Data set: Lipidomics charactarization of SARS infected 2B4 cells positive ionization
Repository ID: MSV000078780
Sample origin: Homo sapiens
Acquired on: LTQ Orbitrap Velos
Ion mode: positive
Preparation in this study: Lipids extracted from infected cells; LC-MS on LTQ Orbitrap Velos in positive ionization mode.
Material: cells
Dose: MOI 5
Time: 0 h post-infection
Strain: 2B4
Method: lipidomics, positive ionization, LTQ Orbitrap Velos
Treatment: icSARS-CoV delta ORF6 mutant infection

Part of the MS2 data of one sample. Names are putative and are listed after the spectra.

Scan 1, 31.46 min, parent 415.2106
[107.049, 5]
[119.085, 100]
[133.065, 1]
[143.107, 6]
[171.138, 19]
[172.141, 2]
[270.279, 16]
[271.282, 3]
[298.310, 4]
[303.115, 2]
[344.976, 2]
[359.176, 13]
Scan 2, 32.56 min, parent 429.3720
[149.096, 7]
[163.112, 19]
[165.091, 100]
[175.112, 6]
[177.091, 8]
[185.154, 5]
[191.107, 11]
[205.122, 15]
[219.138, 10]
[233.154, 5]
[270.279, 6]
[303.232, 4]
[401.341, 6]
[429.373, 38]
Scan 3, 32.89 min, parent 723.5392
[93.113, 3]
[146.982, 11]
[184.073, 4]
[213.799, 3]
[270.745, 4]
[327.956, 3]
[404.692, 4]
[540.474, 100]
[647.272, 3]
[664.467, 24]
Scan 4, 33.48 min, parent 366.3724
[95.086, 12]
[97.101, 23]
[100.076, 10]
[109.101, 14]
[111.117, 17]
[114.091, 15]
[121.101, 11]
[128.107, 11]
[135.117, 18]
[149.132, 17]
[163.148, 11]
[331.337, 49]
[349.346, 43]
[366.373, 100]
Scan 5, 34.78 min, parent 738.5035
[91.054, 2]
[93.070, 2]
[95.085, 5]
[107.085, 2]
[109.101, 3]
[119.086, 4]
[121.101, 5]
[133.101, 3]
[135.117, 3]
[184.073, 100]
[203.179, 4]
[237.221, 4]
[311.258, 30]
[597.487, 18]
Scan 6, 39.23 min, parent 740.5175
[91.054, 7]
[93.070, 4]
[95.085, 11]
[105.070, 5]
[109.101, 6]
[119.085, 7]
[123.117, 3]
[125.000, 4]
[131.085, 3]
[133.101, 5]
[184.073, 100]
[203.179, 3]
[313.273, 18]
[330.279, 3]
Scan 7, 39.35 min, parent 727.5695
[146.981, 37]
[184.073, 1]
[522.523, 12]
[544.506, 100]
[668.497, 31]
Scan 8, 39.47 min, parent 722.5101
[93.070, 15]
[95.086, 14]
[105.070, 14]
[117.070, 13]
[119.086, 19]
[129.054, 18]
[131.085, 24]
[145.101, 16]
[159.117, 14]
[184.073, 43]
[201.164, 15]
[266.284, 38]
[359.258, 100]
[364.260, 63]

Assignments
1 (415.2106): The ion is C24H31O6+.
Ranked candidates: Schizandrin, COc1cc2c(c(OC)c1OC)-c1c(cc(OC)c(OC)c1OC)CC(C)(O)C(C)C2 as [M+H-H2O]+, p=22%; CCc1ccc(C2OC3COC(c4ccc(CC)cc4)OC3C(C(O)CO)O2)cc1 as [M+H]+, p=14%; Dimethyldibenzylidene sorbitol, Cc1ccc(C2OC3COC(c4ccc(C)c(C)c4)OC3C(C(O)CO)O2)cc1C as [M+H]+, p=6%; something else, p=58%
Peak formulas, by exact mass: 107.049 C7H7O+; 119.085 C9H11+; 143.107 C8H15O2+; 171.138 C10H19O2+
2 (429.3720): The ion is C29H49O2+. Estimated probability 0.99.
Peak formulas, by exact mass: 149.096 C10H13O+; 163.112 C11H15O+; 165.091 C10H13O2+; 175.112 C12H15O+; 177.091 C11H13O2+; 185.154 C11H21O2+; 191.107 C12H15O2+; 205.122 C13H17O2+; 219.138 C14H19O2+; 233.154 C15H21O2+; 303.232 C20H31O2+; 401.341 C27H45O2+; 429.373 C29H49O2+ precursor
3 (723.5392): [M+Na]+ of SM 34:2;O2, C39H77N2O6P. Estimated probability 0.95.
Peak formulas, by exact mass: 146.982 C2H5NaO4P+; 664.467 C36H68NNaO6P+
4 (366.3724): Likely formula C24H47NO ([M+H]+, ion C24H48NO+). Estimated probability 0.96.
Peak formulas, by exact mass: 95.086 C7H11+; 97.101 C7H13+; 100.076 C5H10NO+; 109.101 C8H13+; 111.117 C8H15+; 114.091 C6H12NO+; 121.101 C9H13+; 128.107 C7H14NO+; 135.117 C10H15+; 149.132 C11H17+; 163.148 C12H19+; 331.337 C24H43+; 349.346 C24H45O+; 366.373 C24H48NO+ precursor
5 (738.5035): The ion is C41H73NO8P+. Class: Glycerophospholipids. Estimated probability 0.99.
Peak formulas, by exact mass: 95.085 C7H11+; 119.086 C9H11+; 121.101 C9H13+; 184.073 C5H15NO4P+; 203.179 C15H23+; 311.258 C19H35O3+; 597.487 C39H65O4+
6 (740.5175): The ion is C41H75NO8P+.
Peak formulas, by exact mass: 91.054 C7H7+; 93.070 C7H9+; 95.085 C7H11+; 105.070 C8H9+; 109.101 C8H13+; 119.085 C9H11+; 125.000 C2H6O4P+; 133.101 C10H13+; 184.073 C5H15NO4P+; 313.273 C19H37O3+
7 (727.5695): Likely formula C39H81N2O6P ([M+Na]+, ion C39H81N2NaO6P+).
Peak formulas, by exact mass: 146.981 C2H5NaO4P+; 522.523 C34H68NO2+; 668.497 C36H72NNaO6P+
8 (722.5101): The ion is C41H73NO7P+.
Peak formulas, by exact mass: 93.070 C7H9+; 95.086 C7H11+; 105.070 C8H9+; 117.070 C9H9+; 119.086 C9H11+; 129.054 C6H9O3+; 131.085 C10H11+; 145.101 C11H13+; 159.117 C12H15+; 184.073 C5H15NO4P+; 201.164 C15H21+; 266.284 C18H36N+; 359.258 C23H35O3+; 364.260 C18H39NO4P+
